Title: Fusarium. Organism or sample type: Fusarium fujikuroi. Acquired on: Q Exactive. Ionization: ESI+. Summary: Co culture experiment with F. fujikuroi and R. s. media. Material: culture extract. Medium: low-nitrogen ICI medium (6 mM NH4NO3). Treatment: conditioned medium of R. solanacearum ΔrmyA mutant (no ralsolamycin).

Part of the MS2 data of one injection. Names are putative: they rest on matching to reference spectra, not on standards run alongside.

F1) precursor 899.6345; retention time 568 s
m/z 76.0403 | i 486 | assignment C2H6NO2+
m/z 135.1172 | i 186
m/z 158.0812 | i 322
m/z 161.1326 | i 180
m/z 215.1796 | i 405 | assignment C16H23+
m/z 229.1588 | i 180
m/z 252.1604 | i 151
m/z 278.1756 | i 201
m/z 304.1909 | i 216
m/z 321.2578 | i 854 | assignment C24H33+
m/z 322.2614 | i 278
m/z 339.2685 | i 1977 | assignment C24H35O+
m/z 340.2716 | i 652
m/z 414.3001 | i 9999 | assignment C26H40NO3+
m/z 415.3034 | i 3491
m/z 416.3062 | i 407
m/z 432.3108 | i 356
m/z 470.2881 | i 158
Ion formula C52H87N2O10+; adduct and structure open. Class: Steroids and steroid derivatives. Confidence 1.00.
Ranked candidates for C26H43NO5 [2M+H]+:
- Glycoursodeoxycholic acid, CC(CCC(=O)NCC(=O)O)C1CCC2C3C(O)CC4CC(O)CCC4(C)C3CCC12C (0.30)
- glycodeoxycholic acid, CC(CCC(=O)NCC(=O)O)C1CCC2C3CCC4CC(O)CCC4(C)C3CC(O)C12C (0.06)
- Glycohyodeoxycholic acid, CC(CCC(=O)NCC(=O)O)C1CCC2C3CC(O)C4CC(O)CCC4(C)C3CCC12C (0.05)
- not listed (0.59)

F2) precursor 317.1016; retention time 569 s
m/z 60.0455 | i 548
m/z 68.9981 | i 942 | assignment C3HO2+
m/z 69.0345 | i 1112 | assignment C4H5O+
m/z 69.0709 | i 269
m/z 83.0500 | i 257
m/z 111.0445 | i 6352 | assignment C6H7O2+
m/z 112.0478 | i 456
m/z 177.0549 | i 240
m/z 191.0341 | i 646 | assignment C10H7O4+
m/z 205.0499 | i 2330 | assignment C11H9O4+
m/z 206.0537 | i 245
m/z 207.0655 | i 9999 | assignment C11H11O4+
m/z 208.0688 | i 1321
m/z 233.0445 | i 387
m/z 249.0758 | i 242
m/z 251.0548 | i 270
m/z 275.0551 | i 410 | assignment C14H11O6+ (C3H6 lost)
m/z 317.1022 | i 2905 | assignment precursor
Ion C17H17O6+, likely [M+H]+ of C17H16O6; structure open. Confidence 0.89.

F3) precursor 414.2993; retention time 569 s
m/z 76.0402 | i 8637 | assignment C2H6NO2+
m/z 135.1174 | i 4150 | assignment C10H15+
m/z 157.1011 | i 4233 | assignment C12H13+
m/z 158.0812 | i 4668 | assignment C7H12NO3+
m/z 185.1325 | i 5488 | assignment C14H17+
m/z 211.1122 | i 3899 | assignment C15H15O+
m/z 213.1278 | i 7621 | assignment C15H17O+
m/z 215.1797 | i 4726 | assignment C16H23+
m/z 229.1590 | i 3344 | assignment C16H21O+
m/z 239.1065 | i 3962
m/z 241.1223 | i 3847 | assignment C16H17O2+
m/z 265.1223 | i 5170
m/z 318.1489 | i 4008
m/z 321.2576 | i 7270 | assignment C24H33+ (C2H7NO3 lost)
m/z 336.1597 | i 6410
m/z 338.1758 | i 2810
m/z 339.2681 | i 9516 | assignment C24H35O+ (C2H5NO2 lost)
m/z 414.2999 | i 9999 | assignment precursor
Ion formula C26H40NO3+; adduct and structure open. Possibly formed in the source. Confidence 0.95.

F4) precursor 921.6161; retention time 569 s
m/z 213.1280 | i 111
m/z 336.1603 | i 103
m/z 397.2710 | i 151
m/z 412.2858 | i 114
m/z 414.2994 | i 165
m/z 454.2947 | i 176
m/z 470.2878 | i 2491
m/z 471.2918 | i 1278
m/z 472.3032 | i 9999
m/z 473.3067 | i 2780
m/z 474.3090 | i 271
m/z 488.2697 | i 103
Ion formula C52H86N2NaO10+; adduct and structure open. Confidence 0.99.

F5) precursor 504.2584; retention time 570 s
m/z 73.0658 | i 1833 | assignment C4H9O+
m/z 101.0604 | i 5444 | assignment C5H9O2+
m/z 135.0808 | i 1975 | assignment C9H11O+
m/z 154.0499 | i 5898 | assignment C7H8NO3+
m/z 157.1011 | i 1566 | assignment C12H13+
m/z 170.0451 | i 1706 | assignment C7H8NO4+
m/z 173.0961 | i 1813 | assignment C12H13O+
m/z 185.1327 | i 2229 | assignment C14H17+
m/z 196.0609 | i 4296 | assignment C9H10NO4+
m/z 198.0771 | i 2297 | assignment C9H12NO4+
m/z 211.0242 | i 1825 | assignment C9H7O6+
m/z 213.1276 | i 4536 | assignment C15H17O+
m/z 241.1223 | i 9999 | assignment C16H17O2+
m/z 242.1257 | i 2032
m/z 318.1483 | i 2315 | assignment C18H22O5+•
m/z 336.1594 | i 2420 | assignment C18H24O6+•
m/z 468.2192 | i 1900
m/z 486.2299 | i 2442
Ion C27H38NO8+, likely [M+H]+ of C27H37NO8; structure open. Confidence 0.93.

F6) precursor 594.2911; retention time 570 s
m/z 117.0551 | i 9999 | assignment C5H9O3+
m/z 132.0659 | i 1521
m/z 135.0809 | i 2042 | assignment C9H11O+
m/z 173.0963 | i 6347 | assignment C12H13O+
m/z 174.1001 | i 959
m/z 191.1072 | i 1268 | assignment C12H15O2+
m/z 196.0609 | i 2573 | assignment C9H10NO4+
m/z 209.1171 | i 2607 | assignment C12H17O3+
m/z 233.1205 | i 848
m/z 251.1276 | i 2010 | assignment C14H19O4+
m/z 335.2372 | i 2169 | assignment C24H31O+
m/z 336.2406 | i 1042
m/z 337.2519 | i 1175
m/z 412.2838 | i 1114 | assignment C23H40O6+•
m/z 466.2953 | i 1168
m/z 467.2980 | i 937
m/z 484.3051 | i 1405
m/z 485.3086 | i 983
Ion formula C30H44NO11+; adduct and structure open. Class: Benzene and substituted derivatives. Confidence 0.94.

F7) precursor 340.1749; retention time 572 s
m/z 73.0658 | i 611 | assignment C4H9O+
m/z 101.0605 | i 3054 | assignment C5H9O2+
m/z 102.0639 | i 162
m/z 105.0706 | i 9999 | assignment C8H9+
m/z 106.0738 | i 904
m/z 155.0703 | i 777 | assignment C8H11O3+
m/z 183.0656 | i 1008 | assignment C9H11O4+
m/z 201.0764 | i 192
m/z 227.0361 | i 179
m/z 243.0312 | i 155
m/z 245.0471 | i 2890
m/z 246.0502 | i 384
m/z 247.0478 | i 307
m/z 265.1222 | i 460
m/z 305.1386 | i 2624 | assignment C17H21O5+ (H2O + NH3 lost)
m/z 306.1422 | i 559
m/z 311.0551 | i 1903
m/z 312.0587 | i 426
Ion C17H26NO6+, likely [M+NH4]+ of C17H22O6; structure open. Confidence 0.96.

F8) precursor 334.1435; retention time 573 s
m/z 213.1271 | i 1588
m/z 226.0994 | i 854 | assignment C15H14O2+•
m/z 237.1275 | i 1538 | assignment C17H17O+ (C4H3NO2 lost)
m/z 241.1222 | i 1708 | assignment C16H17O2+ (C5H3NO lost)
m/z 245.1325 | i 1111 | assignment C19H17+ (C2H3NO3 lost)
m/z 255.1375 | i 955
m/z 263.1067 | i 1528 | assignment C18H15O2+ (C3H5NO lost)
m/z 263.1428 | i 1589 | assignment C19H19O+ (C2HNO2 lost)
m/z 278.1541 | i 1240 | assignment C19H20NO+ (C2O2 lost)
m/z 288.1382 | i 3208 | assignment C20H18NO+ (CH2O2 lost)
m/z 290.1537 | i 1420
m/z 291.1326 | i 1008
m/z 306.1491 | i 5644 | assignment C20H20NO2+ (CO lost)
m/z 307.1534 | i 1111
m/z 316.1334 | i 2019 | assignment C21H18NO2+ (H2O lost)
m/z 318.1490 | i 1383
m/z 319.1200 | i 793
m/z 334.1439 | i 9999 | assignment precursor
Ion formula C21H20NO3+; adduct and structure open. Confidence 0.93.

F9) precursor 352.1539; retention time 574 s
m/z 183.1172 | i 3911 | assignment C14H15+
m/z 185.1329 | i 1935 | assignment C14H17+
m/z 211.1121 | i 9999 | assignment C15H15O+
m/z 212.1197 | i 2395 | assignment C15H16O+•
m/z 213.1275 | i 2656 | assignment C15H17O+
m/z 237.1282 | i 2051 | assignment C17H17O+
m/z 239.1066 | i 2861 | assignment C16H15O2+
m/z 253.1224 | i 2311 | assignment C17H17O2+ (C4H5NO2 lost)
m/z 265.1223 | i 1870 | assignment C18H17O2+ (C3H5NO2 lost)
m/z 275.1445 | i 1556 | assignment C20H19O+ (CH3NO3 lost)
m/z 281.1175 | i 1905 | assignment C18H17O3+ (C3H5NO lost)
m/z 293.1537 | i 8261 | assignment C20H21O2+ (CHNO2 lost)
m/z 306.1491 | i 3029 | assignment C20H20NO2+ (CH2O2 lost)
m/z 324.1592 | i 1684 | assignment C20H22NO3+ (CO lost)
m/z 325.0709 | i 1545
m/z 334.1452 | i 1575 | assignment C21H20NO3+ (H2O lost)
m/z 335.1660 | i 1940
m/z 352.1544 | i 5288 | assignment precursor
Ion formula C21H22NO4+; adduct and structure open. Confidence 0.99.

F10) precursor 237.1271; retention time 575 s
m/z 167.0859 | i 424 | assignment C13H11+ (C4H6O lost)
m/z 179.0855 | i 967 | assignment C14H11+ (C3H6O lost)
m/z 181.1229 | i 472
m/z 183.1172 | i 1220 | assignment C14H15+ (C3H2O lost)
m/z 193.1013 | i 450 | assignment C15H13+ (C2H4O lost)
m/z 194.1094 | i 1421 | assignment C15H14+•
m/z 195.1142 | i 372
m/z 196.0607 | i 412
m/z 196.0893 | i 615
m/z 204.0936 | i 447
m/z 209.1328 | i 9999 | assignment C16H17+ (CO lost)
m/z 210.1358 | i 1822
m/z 211.1121 | i 3767 | assignment C15H15O+ (C2H2 lost)
m/z 216.0367 | i 933
m/z 219.1173 | i 571 | assignment C17H15+ (H2O lost)
m/z 222.1040 | i 1082 | assignment C16H14O+•
m/z 235.1119 | i 471
m/z 237.1275 | i 9657 | assignment precursor
Tentative composition C17H17O+. Confidence 0.80.

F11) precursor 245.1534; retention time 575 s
m/z 67.0553 | i 197
m/z 71.0865 | i 581 | assignment C5H11+
m/z 73.0658 | i 465 | assignment C4H9O+
m/z 101.0240 | i 258
m/z 109.1017 | i 550 | assignment C8H13+
m/z 143.0858 | i 221
m/z 145.1014 | i 314
m/z 155.1066 | i 219
m/z 157.1013 | i 495 | assignment C12H13+ (C4H8O2 lost)
m/z 170.1090 | i 353
m/z 173.1174 | i 315
m/z 183.1172 | i 565 | assignment C14H15+ (C2H6O2 lost)
m/z 184.1210 | i 227
m/z 185.1329 | i 9999 | assignment C14H17+ (C2H4O2 lost)
m/z 186.1362 | i 1600
m/z 213.1276 | i 1650 | assignment C15H17O+ (CH4O lost)
m/z 214.1307 | i 272
m/z 245.1539 | i 600 | assignment precursor
Ion formula C16H21O2+; adduct and structure open. Confidence 1.00.

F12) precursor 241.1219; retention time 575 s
m/z 71.0865 | i 2780 | assignment C5H11+
m/z 101.0241 | i 887
m/z 157.1011 | i 411 | assignment C12H13+ (C4H4O2 lost)
m/z 173.0809 | i 478
m/z 182.1091 | i 845 | assignment C14H14+•
m/z 183.1172 | i 4001 | assignment C14H15+ (C2H2O2 lost)
m/z 185.1328 | i 500 | assignment C14H17+ (C2O2 lost)
m/z 195.1174 | i 1169 | assignment C15H15+ (CH2O2 lost)
m/z 197.1331 | i 496 | assignment C15H17+ (CO2 lost)
m/z 198.1045 | i 703 | assignment C14H14O+•
m/z 211.1120 | i 1683 | assignment C15H15O+ (CH2O lost)
m/z 212.1165 | i 534
m/z 213.1276 | i 3620 | assignment C15H17O+ (CO lost)
m/z 214.1310 | i 593
m/z 223.1118 | i 417 | assignment C16H15O+ (H2O lost)
m/z 226.0990 | i 520 | assignment C15H14O2+•
m/z 239.1064 | i 837
m/z 241.1223 | i 9999 | assignment precursor
Ion formula C16H17O2+; adduct and structure open. Confidence 0.99.

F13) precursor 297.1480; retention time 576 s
m/z 81.0708 | i 286
m/z 95.0864 | i 286
m/z 209.1328 | i 4250 | assignment C16H17+ (C3H4O3 lost)
m/z 210.1361 | i 797
m/z 213.1278 | i 227
m/z 221.1331 | i 406 | assignment C17H17+ (C2H4O3 lost)
m/z 223.0755 | i 436 | assignment C15H11O2+ (C4H10O lost)
m/z 235.1122 | i 286
m/z 237.1274 | i 5746 | assignment C17H17O+ (C2H4O2 lost)
m/z 238.1316 | i 1306
m/z 239.1404 | i 261
m/z 250.0989 | i 1451 | assignment C17H14O2+•
m/z 251.1025 | i 316
m/z 265.1223 | i 9999 | assignment C18H17O2+ (CH4O lost)
m/z 266.1257 | i 2185
m/z 267.1383 | i 491 | assignment C18H19O2+ (CH2O lost)
m/z 268.1403 | i 264
m/z 283.1327 | i 464 | assignment C18H19O3+ (CH2 lost)
Ion formula C19H21O3+; adduct and structure open. Confidence 0.95.

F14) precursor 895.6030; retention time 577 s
m/z 76.0403 | i 668 | assignment C2H6NO2+
m/z 158.0813 | i 329
m/z 185.1328 | i 297
m/z 213.1279 | i 493 | assignment C15H17O+
m/z 263.1070 | i 327
m/z 265.1222 | i 548 | assignment C18H17O2+
m/z 306.1483 | i 310
m/z 319.2422 | i 633 | assignment C24H31+
m/z 336.1602 | i 410 | assignment C21H22NO3+
m/z 337.2526 | i 3925 | assignment C24H33O+
m/z 338.2558 | i 850
m/z 355.2632 | i 3706 | assignment C24H35O2+
m/z 356.2663 | i 901
m/z 412.2845 | i 5341 | assignment C26H38NO3+
m/z 413.2878 | i 1515
m/z 414.2979 | i 580
m/z 430.2951 | i 9999 | assignment C26H40NO4+
m/z 431.2983 | i 2639
Ion formula C52H83N2O10+; adduct and structure open. Class: Steroids and steroid derivatives. Confidence 0.93.

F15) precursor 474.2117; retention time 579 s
m/z 117.0551 | i 3037 | assignment C5H9O3+
m/z 135.0808 | i 4848 | assignment C9H11O+
m/z 173.0962 | i 6620 | assignment C12H13O+
m/z 185.1328 | i 8080 | assignment C14H17+
m/z 196.0607 | i 3181 | assignment C9H10NO4+
m/z 211.1120 | i 4438 | assignment C15H15O+
m/z 213.1276 | i 9950 | assignment C15H17O+
m/z 237.1273 | i 5239 | assignment C17H17O+
m/z 239.1067 | i 3855 | assignment C16H15O2+
m/z 241.1224 | i 6308 | assignment C16H17O2+
m/z 263.1066 | i 9999 | assignment C18H15O2+
m/z 265.1222 | i 9652 | assignment C18H17O2+
m/z 281.1163 | i 3130
m/z 318.1490 | i 6118
m/z 336.1601 | i 6425 | assignment C21H22NO3+
m/z 346.1440 | i 3081 | assignment C22H20NO3+
m/z 364.1541 | i 4633 | assignment C22H22NO4+
m/z 472.2961 | i 4829
Ion C25H32NO8+, likely [M+H]+ of C25H31NO8; structure open. Confidence 0.95.

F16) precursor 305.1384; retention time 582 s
m/z 71.0865 | i 1008 | assignment C5H11+
m/z 73.0658 | i 398
m/z 79.0552 | i 101
m/z 101.0241 | i 480 | assignment C4H5O3+
m/z 101.0604 | i 1504 | assignment C5H9O2+
m/z 105.0705 | i 9999 | assignment C8H9+
m/z 106.0738 | i 898
m/z 109.0291 | i 110
m/z 115.0757 | i 239
m/z 129.0188 | i 206
m/z 139.0757 | i 379
m/z 147.0289 | i 100
m/z 155.0703 | i 1360 | assignment C8H11O3+
m/z 181.0865 | i 113
m/z 183.0656 | i 352
m/z 271.1540 | i 1305
m/z 272.1572 | i 114
m/z 291.1258 | i 143
Ion C17H21O5+, likely [M+H]+ of C17H20O5; structure open. Confidence 0.87.

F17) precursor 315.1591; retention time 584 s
m/z 101.0605 | i 2109 | assignment C5H9O2+
m/z 105.0705 | i 1894 | assignment C8H9+
m/z 111.0445 | i 2546 | assignment C6H7O2+
m/z 121.0653 | i 1687 | assignment C8H9O+
m/z 133.1016 | i 2051 | assignment C10H13+
m/z 202.0991 | i 3625 | assignment C13H14O2+•
m/z 207.0654 | i 2961 | assignment C11H11O4+
m/z 209.1334 | i 1369 | assignment C16H17+
m/z 213.1277 | i 3659 | assignment C15H17O+
m/z 227.1433 | i 2174 | assignment C16H19O+ (C3H4O3 lost)
m/z 237.1274 | i 2654 | assignment C17H17O+ (C2H6O3 lost)
m/z 240.1146 | i 1843 | assignment C16H16O2+•
m/z 241.1219 | i 3613
m/z 255.1380 | i 9999 | assignment C17H19O2+ (C2H4O2 lost)
m/z 256.1415 | i 2617
m/z 269.1535 | i 1479 | assignment C18H21O2+ (CH2O2 lost)
m/z 283.1331 | i 4748 | assignment C18H19O3+ (CH4O lost)
m/z 315.1589 | i 1877 | assignment precursor
Ion formula C19H23O4+; adduct and structure open. Confidence 1.00.

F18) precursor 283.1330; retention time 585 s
m/z 71.0865 | i 1305 | assignment C5H11+
m/z 81.0708 | i 1382 | assignment C6H9+
m/z 101.0605 | i 1949 | assignment C5H9O2+
m/z 105.0705 | i 1732 | assignment C8H9+
m/z 135.0809 | i 4138 | assignment C9H11O+
m/z 185.0963 | i 1360 | assignment C13H13O+ (C5H6O2 lost)
m/z 193.0864 | i 2385 | assignment C11H13O3+ (C7H6 lost)
m/z 209.1332 | i 1246 | assignment C16H17+ (C2H2O3 lost)
m/z 211.1486 | i 1313 | assignment C16H19+ (C2O3 lost)
m/z 213.1273 | i 2531 | assignment C15H17O+ (C3H2O2 lost)
m/z 227.1433 | i 1606 | assignment C16H19O+ (C2O2 lost)
m/z 237.1274 | i 3725 | assignment C17H17O+ (CH2O2 lost)
m/z 240.1143 | i 1359 | assignment C16H16O2+•
m/z 241.1221 | i 2744 | assignment C16H17O2+ (C2H2O lost)
m/z 255.1379 | i 5336 | assignment C17H19O2+ (CO lost)
m/z 265.1225 | i 2800 | assignment C18H17O2+ (H2O lost)
m/z 268.1092 | i 1586 | assignment C17H16O3+•
m/z 283.1326 | i 9999 | assignment precursor
Formula only (level 4): ion C18H19O3+; adduct uncertain. Co-elutes with F17, which gives this ion as a fragment: possibly formed in the source.

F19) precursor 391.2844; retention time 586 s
m/z 147.1170 | i 1616 | assignment C11H15+
m/z 149.0235 | i 4467
m/z 149.1327 | i 1000 | assignment C11H17+
m/z 161.1325 | i 1605 | assignment C12H17+
m/z 201.1641 | i 939 | assignment C15H21+
m/z 215.1798 | i 2573 | assignment C16H23+
m/z 245.1540 | i 1138 | assignment C16H21O2+
m/z 259.1692 | i 1052 | assignment C17H23O2+
m/z 309.2577 | i 5097 | assignment C23H33+ (CH6O4 lost)
m/z 310.2611 | i 1361
m/z 319.2421 | i 1384 | assignment C24H31+ (H8O4 lost)
m/z 327.2684 | i 8105 | assignment C23H35O+ (CH2O2 + H2O lost)
m/z 328.2719 | i 2048
m/z 337.2527 | i 4382 | assignment C24H33O+ (3 H2O lost)
m/z 338.2560 | i 1474
m/z 355.2631 | i 9999 | assignment C24H35O2+ (2 H2O lost)
m/z 356.2664 | i 2876
m/z 373.2734 | i 2812 | assignment C24H37O3+ (H2O lost)
12-Ketolithocholic acid, C24H38O4, [M+H]+, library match (level 2). SMILES CC(CCC(=O)O)C1CCC2C3CCC4CC(O)CCC4(C)C3CC(=O)C12C. (Steroids and steroid derivatives)

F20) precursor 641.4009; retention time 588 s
m/z 105.0376 | i 945
m/z 117.0550 | i 8280 | assignment C5H9O3+
m/z 174.0764 | i 2976 | assignment C7H12NO4+
m/z 192.0869 | i 2710 | assignment C7H14NO5+
m/z 209.1334 | i 1127 | assignment C16H17+
m/z 213.1640 | i 1288 | assignment C16H21+
m/z 227.1432 | i 1202 | assignment C16H19O+
m/z 274.1285 | i 1164 | assignment C12H20NO6+
m/z 319.2426 | i 3715 | assignment C24H31+
m/z 320.2464 | i 944
m/z 337.2527 | i 9999 | assignment C24H33O+
m/z 338.2557 | i 2571
m/z 394.2743 | i 1509 | assignment C23H38O5+•
m/z 468.3094 | i 1180 | assignment C26H44O7+•
m/z 510.3218 | i 8437 | assignment C31H44NO5+
m/z 511.3254 | i 3401
m/z 528.3323 | i 9716 | assignment C31H46NO6+
m/z 529.3354 | i 3369
Ion C33H57N2O10+, likely [M+NH4]+ of C33H53NO10; structure open. Confidence 0.92.

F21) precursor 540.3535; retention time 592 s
m/z 117.0550 | i 5117 | assignment C5H9O3+
m/z 129.0551 | i 1276 | assignment C6H9O3+
m/z 135.0809 | i 642 | assignment C9H11O+
m/z 173.0963 | i 732 | assignment C12H13O+
m/z 227.0834 | i 2973
m/z 317.2265 | i 691
m/z 335.2371 | i 3925
m/z 336.2404 | i 1037
m/z 337.2526 | i 1449
m/z 353.2475 | i 2844
m/z 354.2506 | i 810
m/z 426.3001 | i 2087 | assignment C27H40NO3+
m/z 427.3020 | i 870
m/z 469.2950 | i 2342 | assignment C29H41O5+ (H9NO3 lost)
m/z 470.2984 | i 897
m/z 487.3055 | i 9999 | assignment C29H43O6+ (2 H2O + NH3 lost)
m/z 488.3087 | i 3569
m/z 489.3117 | i 719
Ion formula C29H50NO8+; adduct and structure open. Class: Steroids and steroid derivatives. Confidence 0.94.

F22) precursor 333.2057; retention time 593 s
m/z 95.0864 | i 1555 | assignment C7H11+
m/z 101.0605 | i 2491 | assignment C5H9O2+
m/z 115.0758 | i 1627 | assignment C6H11O2+
m/z 145.1015 | i 1307 | assignment C11H13+
m/z 209.1329 | i 1411
m/z 213.1277 | i 1745 | assignment C15H17O+
m/z 237.1275 | i 1269 | assignment C17H17O+ (C3H12O3 lost)
m/z 239.1794 | i 1322 | assignment C18H23+ (C2H6O4 lost)
m/z 241.1224 | i 1892
m/z 241.1951 | i 3488 | assignment C18H25+ (C2H4O4 lost)
m/z 251.1796 | i 2544 | assignment C19H23+ (CH6O4 lost)
m/z 255.1376 | i 1476
m/z 257.1899 | i 1300 | assignment C18H25O+ (C2H4O3 lost)
m/z 269.1899 | i 7597 | assignment C19H25O+ (CH2O2 + H2O lost)
m/z 270.1934 | i 1858
m/z 287.2007 | i 9999 | assignment C19H27O2+ (CH2O2 lost)
m/z 288.2042 | i 2361
m/z 306.1488 | i 1720
Ion C20H29O4+, likely [M+H]+ of C20H28O4; structure open. Confidence 0.92.

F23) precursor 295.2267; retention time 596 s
m/z 67.0552 | i 3379 | assignment C5H7+
m/z 71.0865 | i 2885 | assignment C5H11+
m/z 81.0708 | i 4829 | assignment C6H9+
m/z 83.0864 | i 2810 | assignment C6H11+
m/z 93.0707 | i 2881 | assignment C7H9+
m/z 95.0864 | i 3877 | assignment C7H11+
m/z 99.0812 | i 3020 | assignment C6H11O+
m/z 105.0705 | i 3969 | assignment C8H9+
m/z 107.0862 | i 2771 | assignment C8H11+
m/z 109.1017 | i 3005 | assignment C8H13+
m/z 111.0809 | i 5634 | assignment C7H11O+
m/z 121.1017 | i 2773 | assignment C9H13+
m/z 133.1016 | i 2649 | assignment C10H13+
m/z 165.1275 | i 2925 | assignment C11H17O+
m/z 249.2213 | i 2600 | assignment C17H29O+ (CH2O2 lost)
m/z 265.1221 | i 2610
m/z 277.2164 | i 9999 | assignment C18H29O2+ (H2O lost)
m/z 295.2282 | i 3857 | assignment precursor
Ion formula C18H31O3+; adduct and structure open. Confidence 1.00.

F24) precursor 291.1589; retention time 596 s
m/z 71.0865 | i 536 | assignment C5H11+
m/z 73.0658 | i 1077 | assignment C4H9O+
m/z 101.0605 | i 680 | assignment C5H9O2+
m/z 105.0706 | i 9999 | assignment C8H9+
m/z 106.0740 | i 754
m/z 111.0446 | i 263
m/z 115.0396 | i 223
m/z 115.0758 | i 2759 | assignment C6H11O2+
m/z 127.0760 | i 269
m/z 129.0551 | i 534 | assignment C6H9O3+
m/z 133.0862 | i 318
m/z 143.0707 | i 885 | assignment C7H11O3+
m/z 189.0907 | i 230
m/z 213.1281 | i 230
m/z 217.0862 | i 340
m/z 275.2019 | i 224
m/z 289.0711 | i 359
m/z 291.1595 | i 1489 | assignment precursor
Ion formula C17H23O4+; adduct and structure open. Confidence 0.98.

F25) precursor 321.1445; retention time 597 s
m/z 55.0190 | i 364
m/z 71.0866 | i 239
m/z 101.0605 | i 543 | assignment C5H9O2+
m/z 105.0706 | i 759 | assignment C8H9+
m/z 115.0394 | i 332
m/z 139.0757 | i 726 | assignment C8H11O2+
m/z 144.0811 | i 1152 | assignment C10H10N+
m/z 181.0863 | i 685 | assignment C10H13O3+
m/z 190.0866 | i 834 | assignment C11H12NO2+
m/z 198.0917 | i 1920 | assignment C13H12NO+
m/z 199.0954 | i 261
m/z 202.0867 | i 1863 | assignment C12H12NO2+
m/z 203.0901 | i 277
m/z 216.1021 | i 453 | assignment C13H14NO2+
m/z 226.0866 | i 457 | assignment C14H12NO2+ (C2H9NO3 lost)
m/z 244.0969 | i 9999 | assignment C14H14NO3+ (C2H7NO2 lost)
m/z 245.1001 | i 1802
m/z 285.1698 | i 306
Ion C16H21N2O5+, likely [M+NH4]+ of C16H17NO5; structure open. Confidence 0.93.

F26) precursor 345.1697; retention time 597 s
m/z 83.0500 | i 1132 | assignment C5H7O+
m/z 89.0606 | i 281
m/z 95.0864 | i 221
m/z 105.0705 | i 231
m/z 109.0290 | i 1371 | assignment C6H5O2+
m/z 109.0654 | i 221
m/z 135.0807 | i 336
m/z 139.0758 | i 5546 | assignment C8H11O2+
m/z 140.0794 | i 458
m/z 163.0756 | i 264
m/z 165.0913 | i 9999 | assignment C10H13O2+
m/z 166.0946 | i 1097
m/z 181.0863 | i 1985 | assignment C10H13O3+
m/z 263.1066 | i 370
m/z 299.1643 | i 390
m/z 303.0506 | i 419
m/z 318.1485 | i 278
m/z 327.0507 | i 357
Ion formula C20H25O5+; adduct and structure open. Confidence 1.00.

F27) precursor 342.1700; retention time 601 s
m/z 101.0604 | i 566 | assignment C5H9O2+
m/z 105.0706 | i 1202 | assignment C8H9+
m/z 121.0655 | i 417 | assignment C8H9O+
m/z 209.1328 | i 629 | assignment C16H17+
m/z 230.0944 | i 597
m/z 237.1275 | i 3003 | assignment C17H17O+
m/z 238.1316 | i 652
m/z 239.1436 | i 609 | assignment C17H19O+
m/z 265.1223 | i 9999 | assignment C18H17O2+ (C2H7NO2 lost)
m/z 266.1258 | i 2153
m/z 267.1365 | i 699
m/z 282.1501 | i 475 | assignment C18H20NO2+ (C2H4O2 lost)
m/z 283.1326 | i 1937
m/z 293.1171 | i 2178 | assignment C19H17O3+ (CH7NO lost)
m/z 294.1204 | i 443
m/z 311.1274 | i 1010
m/z 325.1439 | i 1717 | assignment C20H21O4+ (NH3 lost)
m/z 326.1461 | i 472
Ion formula C20H24NO4+; adduct and structure open. Confidence 0.98.

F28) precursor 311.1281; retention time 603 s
m/z 71.0866 | i 1837 | assignment C5H11+
m/z 81.0708 | i 1795 | assignment C6H9+
m/z 83.0865 | i 1872 | assignment C6H11+
m/z 93.0706 | i 1378 | assignment C7H9+
m/z 95.0864 | i 1535 | assignment C7H11+
m/z 99.0812 | i 2824 | assignment C6H11O+
m/z 101.0606 | i 1377 | assignment C5H9O2+
m/z 105.0705 | i 9999 | assignment C8H9+
m/z 111.0809 | i 1493 | assignment C7H11O+
m/z 133.1017 | i 1803 | assignment C10H13+
m/z 135.0809 | i 2575 | assignment C9H11O+
m/z 135.1172 | i 1571
m/z 211.0943 | i 2038
m/z 237.1285 | i 2553 | assignment C17H17O+ (C2H2O3 lost)
m/z 239.0884 | i 2873
m/z 265.1219 | i 4238
m/z 275.2007 | i 1705
m/z 283.1315 | i 1697
Ion formula C19H19O4+; adduct and structure open. Confidence 0.99.

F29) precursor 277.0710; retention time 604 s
m/z 67.0552 | i 441 | assignment C5H7+
m/z 81.0708 | i 643 | assignment C6H9+
m/z 93.0706 | i 590 | assignment C7H9+
m/z 95.0863 | i 556
m/z 101.0605 | i 450
m/z 105.0706 | i 9999 | assignment C8H9+
m/z 106.0739 | i 1321
m/z 107.0862 | i 500
m/z 109.1017 | i 424
m/z 121.1015 | i 514
m/z 133.1016 | i 468
m/z 135.1171 | i 548
m/z 203.1069 | i 861
m/z 217.1227 | i 448
m/z 219.1745 | i 872
m/z 259.0602 | i 3964 | assignment C14H11O5+ (H2O lost)
m/z 260.0634 | i 754
m/z 277.0708 | i 5922 | assignment precursor
Ion C14H13O6+, likely [M+H]+ of C14H12O6; structure open. Confidence 0.78.
